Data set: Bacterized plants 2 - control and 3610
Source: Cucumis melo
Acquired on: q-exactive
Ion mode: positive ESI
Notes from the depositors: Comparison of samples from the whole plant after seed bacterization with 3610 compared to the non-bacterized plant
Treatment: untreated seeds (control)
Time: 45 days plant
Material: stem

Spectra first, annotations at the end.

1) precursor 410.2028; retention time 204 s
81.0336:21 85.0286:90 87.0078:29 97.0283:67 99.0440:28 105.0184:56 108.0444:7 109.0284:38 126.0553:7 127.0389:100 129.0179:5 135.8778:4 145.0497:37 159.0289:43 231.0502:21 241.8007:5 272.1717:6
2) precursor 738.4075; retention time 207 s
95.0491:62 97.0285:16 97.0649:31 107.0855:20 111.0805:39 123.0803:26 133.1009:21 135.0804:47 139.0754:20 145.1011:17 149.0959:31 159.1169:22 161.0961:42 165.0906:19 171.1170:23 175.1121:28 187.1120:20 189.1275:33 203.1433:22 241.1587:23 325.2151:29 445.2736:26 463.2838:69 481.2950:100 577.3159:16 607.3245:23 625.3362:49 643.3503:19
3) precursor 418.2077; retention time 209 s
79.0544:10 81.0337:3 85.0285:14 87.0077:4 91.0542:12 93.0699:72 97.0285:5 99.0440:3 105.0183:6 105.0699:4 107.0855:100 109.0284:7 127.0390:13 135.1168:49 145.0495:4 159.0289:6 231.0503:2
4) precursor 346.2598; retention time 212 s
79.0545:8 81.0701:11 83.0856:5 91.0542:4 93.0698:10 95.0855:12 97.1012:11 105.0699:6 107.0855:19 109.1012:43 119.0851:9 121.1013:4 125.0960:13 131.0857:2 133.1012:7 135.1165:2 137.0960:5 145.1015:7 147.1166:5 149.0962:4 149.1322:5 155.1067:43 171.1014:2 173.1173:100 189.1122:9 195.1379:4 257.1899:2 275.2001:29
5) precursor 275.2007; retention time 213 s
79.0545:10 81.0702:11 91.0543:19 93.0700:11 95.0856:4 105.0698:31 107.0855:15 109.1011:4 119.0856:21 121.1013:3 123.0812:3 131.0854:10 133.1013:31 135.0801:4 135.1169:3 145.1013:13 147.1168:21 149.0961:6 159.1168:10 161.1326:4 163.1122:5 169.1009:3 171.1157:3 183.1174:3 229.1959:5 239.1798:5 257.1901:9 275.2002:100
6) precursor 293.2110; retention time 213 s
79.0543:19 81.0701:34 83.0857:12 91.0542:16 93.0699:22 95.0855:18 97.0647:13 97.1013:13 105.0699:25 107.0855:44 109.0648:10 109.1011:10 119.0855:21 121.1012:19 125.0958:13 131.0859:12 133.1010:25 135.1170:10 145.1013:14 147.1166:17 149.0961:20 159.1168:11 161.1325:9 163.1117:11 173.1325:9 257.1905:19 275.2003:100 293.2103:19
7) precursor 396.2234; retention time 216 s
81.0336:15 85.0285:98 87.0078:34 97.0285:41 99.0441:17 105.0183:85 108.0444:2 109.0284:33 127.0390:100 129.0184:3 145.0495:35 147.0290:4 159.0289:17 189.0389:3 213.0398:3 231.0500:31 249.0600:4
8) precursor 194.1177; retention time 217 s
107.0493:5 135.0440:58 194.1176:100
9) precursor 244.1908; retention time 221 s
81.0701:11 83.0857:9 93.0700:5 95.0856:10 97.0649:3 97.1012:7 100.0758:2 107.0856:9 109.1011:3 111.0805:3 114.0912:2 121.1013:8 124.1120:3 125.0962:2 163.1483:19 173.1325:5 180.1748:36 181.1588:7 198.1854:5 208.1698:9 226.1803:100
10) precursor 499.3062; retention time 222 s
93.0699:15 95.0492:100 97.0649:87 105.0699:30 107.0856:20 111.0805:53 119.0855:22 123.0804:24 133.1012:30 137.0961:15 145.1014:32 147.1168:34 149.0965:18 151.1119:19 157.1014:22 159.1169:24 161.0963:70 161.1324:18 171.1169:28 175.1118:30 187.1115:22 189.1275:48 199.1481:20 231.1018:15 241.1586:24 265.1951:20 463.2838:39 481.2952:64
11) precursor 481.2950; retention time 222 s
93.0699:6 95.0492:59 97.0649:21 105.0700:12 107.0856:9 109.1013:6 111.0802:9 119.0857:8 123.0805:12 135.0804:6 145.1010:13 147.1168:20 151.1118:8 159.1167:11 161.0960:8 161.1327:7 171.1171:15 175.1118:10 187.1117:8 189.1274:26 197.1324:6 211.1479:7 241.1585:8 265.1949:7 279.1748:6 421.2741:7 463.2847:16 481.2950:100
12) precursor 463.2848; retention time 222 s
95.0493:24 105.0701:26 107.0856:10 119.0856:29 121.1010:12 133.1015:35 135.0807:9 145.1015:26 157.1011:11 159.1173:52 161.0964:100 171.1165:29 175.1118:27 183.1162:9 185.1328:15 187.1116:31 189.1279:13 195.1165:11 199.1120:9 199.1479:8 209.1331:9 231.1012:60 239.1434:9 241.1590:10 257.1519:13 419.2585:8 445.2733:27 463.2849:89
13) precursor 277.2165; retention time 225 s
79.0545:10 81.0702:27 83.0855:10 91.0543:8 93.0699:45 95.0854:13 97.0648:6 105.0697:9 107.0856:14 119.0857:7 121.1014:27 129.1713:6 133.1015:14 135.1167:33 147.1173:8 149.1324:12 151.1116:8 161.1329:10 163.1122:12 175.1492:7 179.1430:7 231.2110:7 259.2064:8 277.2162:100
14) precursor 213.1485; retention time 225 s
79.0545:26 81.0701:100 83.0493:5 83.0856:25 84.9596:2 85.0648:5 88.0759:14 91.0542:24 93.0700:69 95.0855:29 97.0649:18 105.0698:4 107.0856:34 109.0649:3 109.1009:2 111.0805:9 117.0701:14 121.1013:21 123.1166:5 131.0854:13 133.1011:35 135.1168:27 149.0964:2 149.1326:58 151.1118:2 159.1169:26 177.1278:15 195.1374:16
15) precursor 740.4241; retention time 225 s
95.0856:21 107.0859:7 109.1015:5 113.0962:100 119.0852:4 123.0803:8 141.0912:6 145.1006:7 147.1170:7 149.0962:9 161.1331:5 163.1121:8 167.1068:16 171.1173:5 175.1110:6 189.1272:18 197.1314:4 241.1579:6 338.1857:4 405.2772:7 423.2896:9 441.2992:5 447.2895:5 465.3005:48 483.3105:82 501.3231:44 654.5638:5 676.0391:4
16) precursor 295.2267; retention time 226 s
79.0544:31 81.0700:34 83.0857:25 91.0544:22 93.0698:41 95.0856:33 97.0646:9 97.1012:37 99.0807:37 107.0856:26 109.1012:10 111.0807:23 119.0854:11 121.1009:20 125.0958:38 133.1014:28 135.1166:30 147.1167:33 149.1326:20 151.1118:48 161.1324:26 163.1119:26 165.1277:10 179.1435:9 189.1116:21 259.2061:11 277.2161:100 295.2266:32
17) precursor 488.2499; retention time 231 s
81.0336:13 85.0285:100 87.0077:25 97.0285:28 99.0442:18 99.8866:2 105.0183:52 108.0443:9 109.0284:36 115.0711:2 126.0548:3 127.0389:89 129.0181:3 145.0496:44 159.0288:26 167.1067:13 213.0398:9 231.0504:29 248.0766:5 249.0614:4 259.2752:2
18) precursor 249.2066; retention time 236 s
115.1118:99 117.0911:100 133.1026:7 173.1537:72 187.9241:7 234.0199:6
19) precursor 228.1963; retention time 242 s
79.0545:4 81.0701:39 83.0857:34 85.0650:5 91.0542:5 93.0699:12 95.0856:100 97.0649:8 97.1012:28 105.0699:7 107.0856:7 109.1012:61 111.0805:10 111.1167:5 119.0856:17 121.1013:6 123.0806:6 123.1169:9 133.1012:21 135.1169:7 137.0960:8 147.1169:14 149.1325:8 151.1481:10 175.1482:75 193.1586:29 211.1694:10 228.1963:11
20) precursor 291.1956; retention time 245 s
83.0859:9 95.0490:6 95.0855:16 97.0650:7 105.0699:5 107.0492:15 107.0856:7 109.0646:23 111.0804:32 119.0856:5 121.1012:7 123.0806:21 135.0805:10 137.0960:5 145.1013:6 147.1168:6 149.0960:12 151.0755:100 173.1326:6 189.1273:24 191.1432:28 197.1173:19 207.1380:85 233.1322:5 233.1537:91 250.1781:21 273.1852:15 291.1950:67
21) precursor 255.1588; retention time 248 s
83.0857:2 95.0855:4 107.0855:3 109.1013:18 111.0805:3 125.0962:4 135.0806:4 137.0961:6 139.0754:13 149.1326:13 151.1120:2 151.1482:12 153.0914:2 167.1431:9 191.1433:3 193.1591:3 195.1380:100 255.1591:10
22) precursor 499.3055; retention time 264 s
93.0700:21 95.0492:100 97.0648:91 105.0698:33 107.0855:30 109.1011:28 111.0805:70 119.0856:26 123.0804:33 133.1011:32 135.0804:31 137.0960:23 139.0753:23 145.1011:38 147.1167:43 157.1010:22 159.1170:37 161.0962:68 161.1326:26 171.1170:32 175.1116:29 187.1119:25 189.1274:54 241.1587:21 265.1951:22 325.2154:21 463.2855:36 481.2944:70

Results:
1 (410.2028): Fragment formulas: 127.0389 C6H7O3+, 105.0184 C3H5O4+, 97.0283 C5H5O2+, 85.0286 C4H5O2+. C17H32NO10+; most likely C17H28O10 as [M+NH4]+. No structure assigned. Estimated probability 0.91.
Possible structures for C17H28O10 [M+NH4]+ (probability): CCCCCCCC(=O)OC1OC(COC(=O)CC(=O)O)C(O)C(O)C1O (in silico), p=19%; none of these, p=81%
2 (738.4075): Tentative: Cucurbitacin B 2-O-beta-D-glucoside (C38H56O13, [M+NH4]+), CC(=O)OC(C)(C)C=CC(=O)C(C)(O)C1C(O)CC2(C)C3CC=C4C(CC(OC5OC(CO)C(O)C(O)C5O)C(=O)C4(C)C)C3(C)C(=O)CC12C, or a close isomer.
3 (418.2077): C19H32NO9+; most likely C19H28O9 as [M+NH4]+. No structure assigned. Likely class: Prenol lipids.
4 (346.2598): C18H36NO5+; most likely C18H32O5 as [M+NH4]+. No structure assigned.
5 (275.2007): Composition C18H27O2+; not identified further. Likely class: Fatty Acyls.
6 (293.2110): Composition C18H29O3+; not identified further.
7 (396.2234): Assigned ions: 127.0390 C6H7O3+, 85.0285 C4H5O2+. C17H34NO9+; most likely C17H30O9 as [M+NH4]+. No structure assigned. Estimated probability 1.00.
Possible structures for C17H30O9 [M+NH4]+ (probability): CCCCCCCCOC1OC(COC(=O)CC(=O)O)C(O)C(O)C1O (in silico), p=17%; none of these, p=83%
8 (194.1177): Fragments: 135.0440 C8H7O2+, 107.0493 C7H7O+. Composition C11H16NO2+; not identified further. Estimated probability 0.98.
9 (244.1908): Peaks explained: 226.1803 C13H24NO2+, 180.1748 C12H22N+. C13H26NO3+; most likely C13H25NO3 as [M+H]+. No structure assigned. Estimated probability 0.99.
Possible structures for C13H25NO3 [M+H]+ (probability): 13-amino-13-oxotridecanoic acid, NC(=O)CCCCCCCCCCCC(=O)O (in silico), p=21%; none of these, p=79%
10 (499.3062): Fragments: 481.2952 C30H41O5+, 189.1275 C13H17O+, 161.0963 C11H13O+, 111.0805 C7H11O+, 97.0649 C6H9O+, 95.0492 C6H7O+. Composition C30H43O6+; not identified further. Estimated probability 1.00.
11 (481.2950): Fragments: 189.1274 C13H17O+, 95.0492 C6H7O+. Composition C30H41O5+; not identified further. Likely class: Steroids and steroid derivatives. Estimated probability 1.00.
12 (463.2848): Assigned ions: 231.1012 C14H15O3+, 161.0964 C11H13O+, 159.1173 C12H15+, 133.1015 C10H13+. Composition C30H39O4+; not identified further. Estimated probability 0.90.
13 (277.2165): Assigned ions: 135.1167 C10H15+, 93.0699 C7H9+, 81.0702 C6H9+. Composition C18H29O2+; not identified further. Estimated probability 1.00. May be an in-source fragment of 16.
14 (213.1485): Composition C12H21O3+; not identified further.
15 (740.4241): C38H62NO13+; most likely C38H58O13 as [M+NH4]+. No structure assigned. Likely class: Steroids and steroid derivatives.
Possible structures for C38H58O13 [M+NH4]+ (probability): Arvenin II, CC(=O)OC(C)(C)CCC(=O)C(C)(O)C1C(O)CC2(C)C3CC=C4C(CC(OC5OC(CO)C(O)C(O)C5O)C(=O)C4(C)C)C3(C)C(=O)CC12C, p=26%; none of these, p=74%
16 (295.2267): Composition C18H31O3+; not identified further.
17 (488.2499): Fragments: 145.0496 C6H9O4+, 127.0389 C6H7O3+, 105.0183 C3H5O4+, 85.0285 C4H5O2+. C23H38NO10+; most likely C23H34O10 as [M+NH4]+. No structure assigned. Estimated probability 0.90.
Possible structures for C23H34O10 [M+NH4]+ (probability): CC(C)(C)c1cc(OC2OC(COC(=O)CC(=O)O)C(O)C(O)C2O)cc(C(C)(C)C)c1O (in silico), p=10%; none of these, p=90%
18 (249.2066): C13H29O4+; most likely C13H28O4 as [M+H]+. No structure assigned. Likely class: Organooxygen compounds.
Possible structures for C13H28O4 [M+H]+ (probability): Tri(propylene glycol) butyl ether, CCCCOCC(C)OCC(C)OCC(C)O, p=30%; 2-[2-(2-butoxypropoxy)propoxy]propan-1-ol, CCCCOC(C)COC(C)COC(C)CO, p=8%; 1-[1-(2-butoxypropoxy)propan-2-yloxy]propan-2-ol, CCCCOC(C)COCC(C)OCC(C)O, p=4%; none of these, p=58%
19 (228.1963): Composition C13H26NO2+; not identified further.
20 (291.1956): Fragments: 233.1537 C15H21O2+, 207.1380 C13H19O2+, 151.0755 C9H11O2+, 111.0804 C7H11O+. Composition C18H27O3+; not identified further. Estimated probability 0.99.
21 (255.1588): Composition C14H23O4+; not identified further.
22 (499.3055): Composition C30H43O6+; not identified further.
